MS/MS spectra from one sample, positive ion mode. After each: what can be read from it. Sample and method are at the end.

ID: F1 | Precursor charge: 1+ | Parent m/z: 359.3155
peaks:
71.0845 | 143 / 81.0695 | 200 C6H9+ / 95.0852 | 425 C7H11+ / 97.1013 | 183 C7H13+ / 109.1012 | 271 C8H13+ / 123.1173 | 159 C9H15+ / 137.1332 | 97 C10H17+ / 249.2588 | 70 C18H33+ / 267.2693 | 855 C18H35O+ (C3H8O3 lost) / 341.3054 | 999 C21H41O3+ (H2O lost)
Result: [M+H]+ of C21H42O4. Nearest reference: MG 18:0; the fit is partial. The spectrum gives chain length, not branching or attachment site. Belongs to monoacylglycerol. Retention 16.3 min.

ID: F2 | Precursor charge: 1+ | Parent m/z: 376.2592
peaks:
125.0713 | 30 C6H9N2O+ / 191.1188 | 16 C11H15N2O+ / 209.1292 | 152 C11H17N2O2+ / 210.1321 | 20 / 218.1296 | 75 C12H16N3O+ / 275.1762 | 89 C16H23N2O2+ / 292.2027 | 176 C16H26N3O2+ (C5H8O lost) / 302.1870 | 148 C17H24N3O2+ (C4H10O lost) / 358.2502 | 7 C21H32N3O2+ (H2O lost) / 376.2598 | 999 C21H34N3O3+ (precursor)
Result: Composition C21H34N3O3+; not identified further. Likely class: Benzene and substituted derivatives. Estimated probability 0.94. Retention 9.5 min.

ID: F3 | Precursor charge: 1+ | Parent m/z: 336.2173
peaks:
91.0543 | 64 C7H7+ benzyl/tropylium / 136.0762 | 999 C8H10NO+ tyrosine immonium / 147.0445 | 104 C9H7O2+ / 165.0553 | 337 C9H9O3+ (*C(Cc1ccc(O)cc1)C(=O)O) / 182.0822 | 844 C9H12NO3+ (*NC(Cc1ccc(O)cc1)C(=O)O) / 336.2165 | 44 C19H30NO4+ (precursor)
Result: [M+H]+, C19H29NO4, CCCCCCCCCC(=O)NC(Cc1ccc(O)cc1)C(=O)O, C10:0 N-Acyl Tyrosine [level 2] A positional isomer or stereoisomer could give the same spectrum. Compound class: Organic acids and derivatives > Carboxylic acids and derivatives. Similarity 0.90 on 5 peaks. Retention 9.7 min.

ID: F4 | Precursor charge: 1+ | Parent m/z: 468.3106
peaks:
81.0692 | 138 C6H9+ / 85.0646 | 59 C5H9O+ / 106.0655 | 66 C7H8N+ / 134.0605 | 177 C8H8NO+ / 135.1171 | 62 C10H15+ / 150.0553 | 999 C8H8NO2+ / 190.0872 | 63 C11H12NO2+ / 432.2895 | 228 C29H38NO2+ (2 H2O lost) / 450.3004 | 257 C29H40NO3+ (H2O lost) / 468.3108 | 59 C29H42NO4+ (precursor)
Result: Composition C29H42NO4+; not identified further. Likely class: Prenol lipids. Estimated probability 0.99. Retention 13.2 min.

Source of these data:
Organism: Burkholderia dolosa
MS platform: impact II
This injection: strain: AU0158; extract: solid-phase extraction; time: 24 h; medium: LB
Data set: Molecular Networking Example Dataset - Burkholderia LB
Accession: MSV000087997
